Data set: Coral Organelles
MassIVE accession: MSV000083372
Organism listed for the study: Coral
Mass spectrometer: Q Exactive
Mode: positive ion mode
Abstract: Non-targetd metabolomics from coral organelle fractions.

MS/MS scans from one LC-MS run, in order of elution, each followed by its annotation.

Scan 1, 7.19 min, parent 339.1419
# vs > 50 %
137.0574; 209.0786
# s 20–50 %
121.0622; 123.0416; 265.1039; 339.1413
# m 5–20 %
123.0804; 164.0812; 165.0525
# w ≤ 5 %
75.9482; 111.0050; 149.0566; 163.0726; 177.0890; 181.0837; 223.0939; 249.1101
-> C15H24NaO7+; most likely C15H24O7 as [M+Na]+. No structure assigned. (p = 0.93).
Fragment ions: 121.0622 C6H10NaO+ | 137.0574 C6H10NaO2+ | 163.0726 C8H12NaO2+ | 165.0525 C7H10NaO3+ | 177.0890 C9H14NaO2+ | 209.0786 C9H14NaO4+ | 223.0939 C10H16NaO4+ | 249.1101 C12H18NaO4+ (C3H6O3 lost) | 265.1039 C12H18NaO5+ (C3H6O2 lost) | 339.1413 precursor

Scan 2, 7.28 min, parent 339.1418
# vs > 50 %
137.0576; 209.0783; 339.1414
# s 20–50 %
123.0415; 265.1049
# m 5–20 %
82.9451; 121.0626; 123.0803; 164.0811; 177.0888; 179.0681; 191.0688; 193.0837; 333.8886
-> C15H24NaO7+; most likely C15H24O7 as [M+Na]+. No structure assigned. (p = 0.93).
Fragment ions: 121.0626 C6H10NaO+ | 137.0576 C6H10NaO2+ | 177.0888 C9H14NaO2+ | 179.0681 C8H12NaO3+ | 191.0688 C9H12NaO3+ | 193.0837 C9H14NaO3+ | 209.0783 C9H14NaO4+ | 265.1049 C12H18NaO5+ (C3H6O2 lost) | 339.1414 precursor

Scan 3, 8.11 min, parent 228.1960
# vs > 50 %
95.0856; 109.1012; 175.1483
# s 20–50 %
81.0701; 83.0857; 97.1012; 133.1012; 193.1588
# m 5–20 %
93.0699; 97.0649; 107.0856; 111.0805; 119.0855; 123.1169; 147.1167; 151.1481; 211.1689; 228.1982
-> Composition C13H26NO2+; not identified further. (p = 1.00).
Fragment ions: 81.0701 C6H9+ | 83.0857 C6H11+ | 93.0699 C7H9+ | 95.0856 C7H11+ | 97.0649 C6H9O+ | 97.1012 C7H13+ | 107.0856 C8H11+ | 109.1012 C8H13+ | 111.0805 C7H11O+ | 119.0855 C9H11+ | 123.1169 C9H15+ | 133.1012 C10H13+ (C3H13NO2 lost) | 147.1167 C11H15+ (C2H11NO2 lost) | 151.1481 C11H19+ (C2H7NO2 lost) | 175.1483 C13H19+ (2 H2O + NH3 lost) | 193.1588 C13H21O+ (H2O + NH3 lost) | 211.1689 C13H23O2+ (NH3 lost) | 228.1982 precursor

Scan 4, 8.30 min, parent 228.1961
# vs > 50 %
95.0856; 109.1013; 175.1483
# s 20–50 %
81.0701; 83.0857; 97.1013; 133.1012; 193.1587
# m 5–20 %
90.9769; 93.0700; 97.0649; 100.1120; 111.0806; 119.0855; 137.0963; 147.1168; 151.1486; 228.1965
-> Composition C13H26NO2+; not identified further. (p = 1.00).
Fragment ions: 81.0701 C6H9+ | 83.0857 C6H11+ | 93.0700 C7H9+ | 95.0856 C7H11+ | 97.0649 C6H9O+ | 97.1013 C7H13+ | 100.1120 C6H14N+ | 109.1013 C8H13+ | 111.0806 C7H11O+ | 119.0855 C9H11+ | 133.1012 C10H13+ (C3H13NO2 lost) | 147.1168 C11H15+ (C2H11NO2 lost) | 151.1486 C11H19+ (C2H7NO2 lost) | 175.1483 C13H19+ (2 H2O + NH3 lost) | 193.1587 C13H21O+ (H2O + NH3 lost) | 228.1965 precursor

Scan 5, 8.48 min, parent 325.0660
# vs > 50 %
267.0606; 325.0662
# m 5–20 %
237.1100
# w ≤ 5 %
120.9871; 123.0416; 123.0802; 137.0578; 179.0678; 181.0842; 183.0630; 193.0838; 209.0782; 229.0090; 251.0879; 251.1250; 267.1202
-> Unknown.

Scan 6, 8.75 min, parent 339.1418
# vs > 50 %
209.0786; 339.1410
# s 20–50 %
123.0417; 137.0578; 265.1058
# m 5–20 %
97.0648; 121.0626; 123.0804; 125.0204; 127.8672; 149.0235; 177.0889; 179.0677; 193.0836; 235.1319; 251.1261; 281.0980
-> C15H24NaO7+; most likely C15H24O7 as [M+Na]+. No structure assigned. (p = 0.90).
Fragment ions: 97.0648 C6H9O+ | 121.0626 C6H10NaO+ | 125.0204 C4H6NaO3+ | 137.0578 C6H10NaO2+ | 149.0235 C8H5O3+ | 177.0889 C9H14NaO2+ | 179.0677 C8H12NaO3+ | 193.0836 C9H14NaO3+ | 209.0786 C9H14NaO4+ | 251.1261 C12H20NaO4+ (C3H4O3 lost) | 265.1058 C12H18NaO5+ (C3H6O2 lost) | 339.1410 precursor

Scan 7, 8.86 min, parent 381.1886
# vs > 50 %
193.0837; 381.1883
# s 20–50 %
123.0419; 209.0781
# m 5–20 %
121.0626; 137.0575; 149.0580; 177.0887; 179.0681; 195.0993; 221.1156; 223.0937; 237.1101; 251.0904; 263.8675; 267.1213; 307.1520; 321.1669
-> C18H30NaO7+; most likely C18H30O7 as [M+Na]+. No structure assigned. (p = 0.92).
Fragment ions: 121.0626 C6H10NaO+ | 137.0575 C6H10NaO2+ | 149.0580 C7H10NaO2+ | 177.0887 C9H14NaO2+ | 179.0681 C8H12NaO3+ | 193.0837 C9H14NaO3+ | 195.0993 C9H16NaO3+ | 209.0781 C9H14NaO4+ | 221.1156 C11H18NaO3+ | 223.0937 C10H16NaO4+ | 237.1101 C11H18NaO4+ | 267.1213 C12H20NaO5+ | 307.1520 C15H24NaO5+ (C3H6O2 lost) | 321.1669 C16H26NaO5+ (C2H4O2 lost) | 381.1883 precursor

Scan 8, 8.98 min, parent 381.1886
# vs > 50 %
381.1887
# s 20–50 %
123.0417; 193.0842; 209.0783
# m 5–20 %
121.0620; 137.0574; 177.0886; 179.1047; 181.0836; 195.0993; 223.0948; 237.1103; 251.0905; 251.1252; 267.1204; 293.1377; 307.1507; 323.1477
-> C18H30NaO7+; most likely C18H30O7 as [M+Na]+. No structure assigned. (p = 0.94).
Fragment ions: 121.0620 C6H10NaO+ | 137.0574 C6H10NaO2+ | 177.0886 C9H14NaO2+ | 179.1047 C9H16NaO2+ | 181.0836 C8H14NaO3+ | 193.0842 C9H14NaO3+ | 195.0993 C9H16NaO3+ | 209.0783 C9H14NaO4+ | 223.0948 C10H16NaO4+ | 237.1103 C11H18NaO4+ | 251.1252 C12H20NaO4+ | 267.1204 C12H20NaO5+ | 293.1377 C16H21O5+ (C2H9NaO2 lost) | 307.1507 C15H24NaO5+ (C3H6O2 lost) | 323.1477 C15H24NaO6+ (C3H6O lost) | 381.1887 precursor

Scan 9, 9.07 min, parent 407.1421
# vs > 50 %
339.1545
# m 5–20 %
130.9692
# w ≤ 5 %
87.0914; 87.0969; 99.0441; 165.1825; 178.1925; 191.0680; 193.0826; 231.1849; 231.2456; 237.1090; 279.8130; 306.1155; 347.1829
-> Unknown.

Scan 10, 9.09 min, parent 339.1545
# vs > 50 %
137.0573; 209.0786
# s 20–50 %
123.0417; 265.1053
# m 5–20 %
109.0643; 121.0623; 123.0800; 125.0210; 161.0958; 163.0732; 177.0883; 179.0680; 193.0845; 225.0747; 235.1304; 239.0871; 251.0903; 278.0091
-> Unassigned.

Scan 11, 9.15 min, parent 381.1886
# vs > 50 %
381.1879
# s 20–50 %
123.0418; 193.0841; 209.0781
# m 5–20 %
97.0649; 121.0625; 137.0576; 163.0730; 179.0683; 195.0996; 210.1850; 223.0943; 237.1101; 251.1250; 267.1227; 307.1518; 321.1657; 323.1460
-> C18H30NaO7+; most likely C18H30O7 as [M+Na]+. No structure assigned. (p = 0.94).
Fragment ions: 97.0649 C6H9O+ | 121.0625 C6H10NaO+ | 137.0576 C6H10NaO2+ | 163.0730 C8H12NaO2+ | 179.0683 C8H12NaO3+ | 193.0841 C9H14NaO3+ | 195.0996 C9H16NaO3+ | 209.0781 C9H14NaO4+ | 223.0943 C10H16NaO4+ | 237.1101 C11H18NaO4+ | 251.1250 C12H20NaO4+ | 267.1227 C14H19O5+ | 307.1518 C15H24NaO5+ (C3H6O2 lost) | 323.1460 C15H24NaO6+ (C3H6O lost) | 381.1879 precursor

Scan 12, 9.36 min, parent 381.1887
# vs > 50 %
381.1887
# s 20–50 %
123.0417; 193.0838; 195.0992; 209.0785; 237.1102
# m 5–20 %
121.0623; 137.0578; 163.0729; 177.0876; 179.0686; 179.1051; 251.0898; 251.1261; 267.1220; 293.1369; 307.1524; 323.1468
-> C18H30NaO7+; most likely C18H30O7 as [M+Na]+. No structure assigned. (p = 0.95).
Fragment ions: 121.0623 C6H10NaO+ | 137.0578 C6H10NaO2+ | 163.0729 C8H12NaO2+ | 179.0686 C8H12NaO3+ | 179.1051 C9H16NaO2+ | 193.0838 C9H14NaO3+ | 195.0992 C9H16NaO3+ | 209.0785 C9H14NaO4+ | 237.1102 C11H18NaO4+ | 251.0898 C11H16NaO5+ | 251.1261 C12H20NaO4+ | 267.1220 C14H19O5+ | 293.1369 C14H22NaO5+ (C4H8O2 lost) | 307.1524 C15H24NaO5+ (C3H6O2 lost) | 323.1468 C15H24NaO6+ (C3H6O lost) | 381.1887 precursor

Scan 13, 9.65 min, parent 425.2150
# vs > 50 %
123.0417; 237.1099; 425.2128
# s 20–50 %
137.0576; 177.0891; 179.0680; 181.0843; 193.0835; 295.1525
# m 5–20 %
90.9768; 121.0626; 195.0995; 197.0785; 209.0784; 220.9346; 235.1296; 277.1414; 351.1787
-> C20H34NaO8+; most likely C20H34O8 as [M+Na]+. No structure assigned. (p = 0.92).
Fragment ions: 121.0626 C6H10NaO+ | 137.0576 C6H10NaO2+ | 177.0891 C9H14NaO2+ | 179.0680 C8H12NaO3+ | 181.0843 C8H14NaO3+ | 193.0835 C9H14NaO3+ | 195.0995 C9H16NaO3+ | 197.0785 C8H14NaO4+ | 209.0784 C9H14NaO4+ | 237.1099 C11H18NaO4+ | 277.1414 C14H22NaO4+ | 295.1525 C14H24NaO5+ | 351.1787 C17H28NaO6+ (C3H6O2 lost) | 425.2128 precursor

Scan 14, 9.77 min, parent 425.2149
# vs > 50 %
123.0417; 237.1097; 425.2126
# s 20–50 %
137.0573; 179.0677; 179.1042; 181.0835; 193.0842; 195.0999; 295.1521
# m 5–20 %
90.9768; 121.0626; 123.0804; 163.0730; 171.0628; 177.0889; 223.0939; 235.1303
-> C20H34NaO8+; most likely C20H34O8 as [M+Na]+. No structure assigned. (p = 0.91).
Fragment ions: 121.0626 C6H10NaO+ | 137.0573 C6H10NaO2+ | 163.0730 C8H12NaO2+ | 171.0628 C6H12NaO4+ | 177.0889 C9H14NaO2+ | 179.0677 C8H12NaO3+ | 179.1042 C9H16NaO2+ | 181.0835 C8H14NaO3+ | 193.0842 C9H14NaO3+ | 195.0999 C9H16NaO3+ | 223.0939 C10H16NaO4+ | 235.1303 C12H20NaO3+ | 237.1097 C11H18NaO4+ | 295.1521 C14H24NaO5+ | 425.2126 precursor

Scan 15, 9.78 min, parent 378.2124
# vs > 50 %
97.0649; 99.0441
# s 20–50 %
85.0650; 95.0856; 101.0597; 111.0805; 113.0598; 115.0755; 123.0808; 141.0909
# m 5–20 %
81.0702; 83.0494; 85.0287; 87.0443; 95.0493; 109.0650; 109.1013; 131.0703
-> Composition C17H32NO8+; not identified further. (p = 0.95).
Chance of each structure for C17H28O8 [M+NH4]+: 0.25 C(OCC(COCC1CO1)(COCC1CO1)COCC1CO1)C1CO1 | 0.75 not listed
Fragment ions: 81.0702 C6H9+ | 83.0494 C5H7O+ | 85.0287 C4H5O2+ | 85.0650 C5H9O+ | 87.0443 C4H7O2+ | 95.0493 C6H7O+ | 95.0856 C7H11+ | 97.0649 C6H9O+ | 99.0441 C5H7O2+ | 101.0597 C5H9O2+ | 109.0650 C7H9O+ | 109.1013 C8H13+ | 111.0805 C7H11O+ | 113.0598 C6H9O2+ | 115.0755 C6H11O2+ | 131.0703 C6H11O3+ | 141.0909 C8H13O2+

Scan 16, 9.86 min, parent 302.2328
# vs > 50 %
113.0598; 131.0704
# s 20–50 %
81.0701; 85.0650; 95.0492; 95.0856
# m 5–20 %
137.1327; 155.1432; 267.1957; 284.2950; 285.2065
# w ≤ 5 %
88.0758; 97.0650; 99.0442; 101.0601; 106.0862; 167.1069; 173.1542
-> Composition C16H32NO4+; not identified further. (p = 1.00).
Fragment ions: 81.0701 C6H9+ | 85.0650 C5H9O+ | 95.0492 C6H7O+ | 95.0856 C7H11+ | 99.0442 C5H7O2+ | 113.0598 C6H9O2+ | 131.0704 C6H11O3+ | 137.1327 C10H17+ | 155.1432 C10H19O+ | 267.1957 C16H27O3+ (H2O + NH3 lost) | 285.2065 C16H29O4+ (NH3 lost)

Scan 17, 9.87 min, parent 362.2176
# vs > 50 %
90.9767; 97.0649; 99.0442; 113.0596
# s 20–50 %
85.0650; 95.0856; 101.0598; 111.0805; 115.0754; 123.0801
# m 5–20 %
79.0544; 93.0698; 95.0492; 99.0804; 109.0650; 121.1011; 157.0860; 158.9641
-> C17H32NO7+; most likely C17H28O7 as [M+NH4]+. No structure assigned. (p = 0.93).
Fragment ions: 79.0544 C6H7+ | 85.0650 C5H9O+ | 93.0698 C7H9+ | 95.0492 C6H7O+ | 95.0856 C7H11+ | 97.0649 C6H9O+ | 99.0442 C5H7O2+ | 99.0804 C6H11O+ | 101.0598 C5H9O2+ | 109.0650 C7H9O+ | 111.0805 C7H11O+ | 113.0596 C6H9O2+ | 115.0754 C6H11O2+ | 121.1011 C9H13+ | 157.0860 C8H13O3+

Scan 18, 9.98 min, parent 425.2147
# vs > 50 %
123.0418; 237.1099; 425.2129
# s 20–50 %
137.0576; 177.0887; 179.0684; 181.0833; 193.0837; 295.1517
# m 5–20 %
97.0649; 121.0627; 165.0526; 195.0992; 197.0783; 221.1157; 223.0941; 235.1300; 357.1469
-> C20H34NaO8+; most likely C20H34O8 as [M+Na]+. No structure assigned. (p = 0.91).
Fragment ions: 97.0649 C6H9O+ | 121.0627 C6H10NaO+ | 137.0576 C6H10NaO2+ | 165.0526 C7H10NaO3+ | 177.0887 C9H14NaO2+ | 179.0684 C8H12NaO3+ | 181.0833 C8H14NaO3+ | 193.0837 C9H14NaO3+ | 195.0992 C9H16NaO3+ | 197.0783 C8H14NaO4+ | 221.1157 C11H18NaO3+ | 223.0941 C10H16NaO4+ | 235.1300 C12H20NaO3+ | 237.1099 C11H18NaO4+ | 295.1517 C14H24NaO5+ | 425.2129 precursor

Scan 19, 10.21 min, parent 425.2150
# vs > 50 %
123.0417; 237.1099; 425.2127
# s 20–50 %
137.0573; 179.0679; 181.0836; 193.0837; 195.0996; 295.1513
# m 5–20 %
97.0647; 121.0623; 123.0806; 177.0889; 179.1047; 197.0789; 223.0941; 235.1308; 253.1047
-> C20H34NaO8+; most likely C20H34O8 as [M+Na]+. No structure assigned. (p = 0.93).
Fragment ions: 97.0647 C6H9O+ | 121.0623 C6H10NaO+ | 137.0573 C6H10NaO2+ | 177.0889 C9H14NaO2+ | 179.0679 C8H12NaO3+ | 179.1047 C9H16NaO2+ | 181.0836 C8H14NaO3+ | 193.0837 C9H14NaO3+ | 195.0996 C9H16NaO3+ | 197.0789 C8H14NaO4+ | 223.0941 C10H16NaO4+ | 235.1308 C12H20NaO3+ | 237.1099 C11H18NaO4+ | 253.1047 C11H18NaO5+ | 295.1513 C14H24NaO5+ | 425.2127 precursor

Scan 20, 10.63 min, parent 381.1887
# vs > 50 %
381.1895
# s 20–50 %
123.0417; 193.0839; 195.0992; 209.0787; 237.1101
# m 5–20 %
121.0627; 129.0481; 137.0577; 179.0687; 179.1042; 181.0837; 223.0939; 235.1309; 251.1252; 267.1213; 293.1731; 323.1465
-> C18H30NaO7+; most likely C18H30O7 as [M+Na]+. No structure assigned. (p = 0.95).
Fragment ions: 121.0627 C6H10NaO+ | 137.0577 C6H10NaO2+ | 179.0687 C8H12NaO3+ | 179.1042 C9H16NaO2+ | 181.0837 C8H14NaO3+ | 193.0839 C9H14NaO3+ | 195.0992 C9H16NaO3+ | 209.0787 C9H14NaO4+ | 223.0939 C10H16NaO4+ | 235.1309 C12H20NaO3+ | 237.1101 C11H18NaO4+ | 251.1252 C12H20NaO4+ | 267.1213 C12H20NaO5+ | 293.1731 C15H26NaO4+ (C3H4O3 lost) | 323.1465 C15H24NaO6+ (C3H6O lost) | 381.1895 precursor

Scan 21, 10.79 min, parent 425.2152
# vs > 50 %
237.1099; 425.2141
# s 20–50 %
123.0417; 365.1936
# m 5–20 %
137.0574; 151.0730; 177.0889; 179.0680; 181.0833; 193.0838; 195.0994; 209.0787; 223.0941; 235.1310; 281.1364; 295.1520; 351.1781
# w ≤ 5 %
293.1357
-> C20H34NaO8+; most likely C20H34O8 as [M+Na]+. No structure assigned. (p = 0.92).
Fragment ions: 137.0574 C6H10NaO2+ | 151.0730 C7H12NaO2+ | 177.0889 C9H14NaO2+ | 179.0680 C8H12NaO3+ | 181.0833 C8H14NaO3+ | 193.0838 C9H14NaO3+ | 195.0994 C9H16NaO3+ | 209.0787 C9H14NaO4+ | 223.0941 C10H16NaO4+ | 235.1310 C12H20NaO3+ | 237.1099 C11H18NaO4+ | 281.1364 C13H22NaO5+ | 293.1357 C14H22NaO5+ | 295.1520 C14H24NaO5+ | 351.1781 C17H28NaO6+ (C3H6O2 lost) | 365.1936 C18H30NaO6+ (C2H4O2 lost) | 425.2141 precursor

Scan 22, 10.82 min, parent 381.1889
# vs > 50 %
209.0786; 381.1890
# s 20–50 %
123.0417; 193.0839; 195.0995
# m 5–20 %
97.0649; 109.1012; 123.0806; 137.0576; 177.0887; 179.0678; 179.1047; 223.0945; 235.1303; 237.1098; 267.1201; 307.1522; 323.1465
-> C18H30NaO7+; most likely C18H30O7 as [M+Na]+. No structure assigned. (p = 0.96).
Fragment ions: 97.0649 C6H9O+ | 109.1012 C8H13+ | 137.0576 C6H10NaO2+ | 177.0887 C9H14NaO2+ | 179.0678 C8H12NaO3+ | 179.1047 C9H16NaO2+ | 193.0839 C9H14NaO3+ | 195.0995 C9H16NaO3+ | 209.0786 C9H14NaO4+ | 223.0945 C10H16NaO4+ | 235.1303 C12H20NaO3+ | 237.1098 C11H18NaO4+ | 267.1201 C12H20NaO5+ | 307.1522 C15H24NaO5+ (C3H6O2 lost) | 323.1465 C15H24NaO6+ (C3H6O lost) | 381.1890 precursor

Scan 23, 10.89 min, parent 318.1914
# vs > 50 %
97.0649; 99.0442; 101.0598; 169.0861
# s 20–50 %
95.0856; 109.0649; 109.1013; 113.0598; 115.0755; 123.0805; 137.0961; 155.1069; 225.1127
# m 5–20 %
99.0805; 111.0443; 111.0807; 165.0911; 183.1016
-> Composition C15H28NO6+; not identified further. (p = 0.94).
Fragment ions: 95.0856 C7H11+ | 97.0649 C6H9O+ | 99.0442 C5H7O2+ | 99.0805 C6H11O+ | 101.0598 C5H9O2+ | 109.0649 C7H9O+ | 109.1013 C8H13+ | 111.0443 C6H7O2+ | 111.0807 C7H11O+ | 113.0598 C6H9O2+ | 115.0755 C6H11O2+ | 137.0961 C9H13O+ | 155.1069 C9H15O2+ | 165.0911 C10H13O2+ | 169.0861 C9H13O3+ | 183.1016 C10H15O3+ | 225.1127 C12H17O4+ (C3H11NO2 lost)

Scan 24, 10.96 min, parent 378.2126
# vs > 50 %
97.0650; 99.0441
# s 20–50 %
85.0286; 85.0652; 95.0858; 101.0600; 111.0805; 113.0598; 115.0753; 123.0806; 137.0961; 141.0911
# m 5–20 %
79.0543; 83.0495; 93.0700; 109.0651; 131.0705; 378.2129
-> Composition C17H32NO8+; not identified further. (p = 0.95).
Chance of each structure for C17H28O8 [M+NH4]+: 0.25 C(OCC(COCC1CO1)(COCC1CO1)COCC1CO1)C1CO1 | 0.75 not listed
Fragment ions: 79.0543 C6H7+ | 83.0495 C5H7O+ | 85.0286 C4H5O2+ | 85.0652 C5H9O+ | 93.0700 C7H9+ | 95.0858 C7H11+ | 97.0650 C6H9O+ | 99.0441 C5H7O2+ | 101.0600 C5H9O2+ | 109.0651 C7H9O+ | 111.0805 C7H11O+ | 113.0598 C6H9O2+ | 115.0753 C6H11O2+ | 131.0705 C6H11O3+ | 137.0961 C9H13O+ | 141.0911 C8H13O2+ | 378.2129 precursor

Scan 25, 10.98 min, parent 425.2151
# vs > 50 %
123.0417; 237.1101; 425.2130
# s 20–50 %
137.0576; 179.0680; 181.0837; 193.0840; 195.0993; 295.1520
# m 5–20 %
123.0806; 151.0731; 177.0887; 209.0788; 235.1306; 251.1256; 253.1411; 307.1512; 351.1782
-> C20H34NaO8+; most likely C20H34O8 as [M+Na]+. No structure assigned. (p = 0.92).
Fragment ions: 137.0576 C6H10NaO2+ | 151.0731 C7H12NaO2+ | 177.0887 C9H14NaO2+ | 179.0680 C8H12NaO3+ | 181.0837 C8H14NaO3+ | 193.0840 C9H14NaO3+ | 195.0993 C9H16NaO3+ | 209.0788 C9H14NaO4+ | 235.1306 C12H20NaO3+ | 237.1101 C11H18NaO4+ | 251.1256 C12H20NaO4+ | 253.1411 C12H22NaO4+ | 295.1520 C14H24NaO5+ | 307.1512 C15H24NaO5+ | 351.1782 C17H28NaO6+ (C3H6O2 lost) | 425.2130 precursor

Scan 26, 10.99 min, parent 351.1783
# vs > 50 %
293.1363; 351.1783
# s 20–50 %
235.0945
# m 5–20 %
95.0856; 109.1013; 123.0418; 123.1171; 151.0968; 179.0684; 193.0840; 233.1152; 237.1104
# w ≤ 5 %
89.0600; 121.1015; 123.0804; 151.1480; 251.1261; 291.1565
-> C17H28NaO6+; most likely C17H28O6 as [M+Na]+. No structure assigned. (p = 0.90).
Fragment ions: 89.0600 C4H9O2+ | 95.0856 C7H11+ | 109.1013 C8H13+ | 121.1015 C9H13+ | 123.1171 C9H15+ | 151.0968 C6H15O4+ | 151.1480 C11H19+ | 179.0684 C8H12NaO3+ | 193.0840 C9H14NaO3+ | 233.1152 C12H18NaO3+ | 235.0945 C11H16NaO4+ | 237.1104 C11H18NaO4+ | 251.1261 C12H20NaO4+ | 291.1565 C15H24NaO4+ (C2H4O2 lost) | 293.1363 C14H22NaO5+ (C3H6O lost) | 351.1783 precursor

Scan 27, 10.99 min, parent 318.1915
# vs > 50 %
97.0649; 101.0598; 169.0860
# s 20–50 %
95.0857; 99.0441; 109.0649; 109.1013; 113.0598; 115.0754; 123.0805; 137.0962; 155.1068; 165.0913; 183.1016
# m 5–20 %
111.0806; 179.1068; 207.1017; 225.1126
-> Composition C15H28NO6+; not identified further. (p = 0.94).
Fragment ions: 95.0857 C7H11+ | 97.0649 C6H9O+ | 99.0441 C5H7O2+ | 101.0598 C5H9O2+ | 109.0649 C7H9O+ | 109.1013 C8H13+ | 111.0806 C7H11O+ | 113.0598 C6H9O2+ | 115.0754 C6H11O2+ | 137.0962 C9H13O+ | 155.1068 C9H15O2+ | 165.0913 C10H13O2+ | 169.0860 C9H13O3+ | 183.1016 C10H15O3+ | 207.1017 C12H15O3+ | 225.1126 C12H17O4+ (C3H11NO2 lost)

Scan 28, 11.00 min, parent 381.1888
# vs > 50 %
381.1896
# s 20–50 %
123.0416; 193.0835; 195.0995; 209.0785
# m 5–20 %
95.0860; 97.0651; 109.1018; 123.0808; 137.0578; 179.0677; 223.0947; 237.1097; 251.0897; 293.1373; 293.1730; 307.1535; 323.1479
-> C18H30NaO7+; most likely C18H30O7 as [M+Na]+. No structure assigned. (p = 0.95).
Fragment ions: 95.0860 C7H11+ | 97.0651 C6H9O+ | 109.1018 C8H13+ | 137.0578 C6H10NaO2+ | 179.0677 C8H12NaO3+ | 193.0835 C9H14NaO3+ | 195.0995 C9H16NaO3+ | 209.0785 C9H14NaO4+ | 223.0947 C10H16NaO4+ | 237.1097 C11H18NaO4+ | 251.0897 C11H16NaO5+ | 293.1373 C14H22NaO5+ (C4H8O2 lost) | 293.1730 C15H26NaO4+ (C3H4O3 lost) | 307.1535 C17H23O5+ (CH7NaO2 lost) | 381.1896 precursor

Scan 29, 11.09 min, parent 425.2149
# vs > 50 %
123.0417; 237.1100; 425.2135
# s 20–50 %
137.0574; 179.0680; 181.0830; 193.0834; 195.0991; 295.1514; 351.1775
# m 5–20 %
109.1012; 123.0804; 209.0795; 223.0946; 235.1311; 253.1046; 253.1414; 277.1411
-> C20H34NaO8+; most likely C20H34O8 as [M+Na]+. No structure assigned. (p = 0.92).
Fragment ions: 109.1012 C8H13+ | 137.0574 C6H10NaO2+ | 179.0680 C8H12NaO3+ | 181.0830 C8H14NaO3+ | 193.0834 C9H14NaO3+ | 195.0991 C9H16NaO3+ | 209.0795 C9H14NaO4+ | 223.0946 C10H16NaO4+ | 235.1311 C12H20NaO3+ | 237.1100 C11H18NaO4+ | 253.1046 C11H18NaO5+ | 253.1414 C12H22NaO4+ | 277.1411 C14H22NaO4+ | 295.1514 C14H24NaO5+ | 351.1775 C17H28NaO6+ (C3H6O2 lost) | 425.2135 precursor
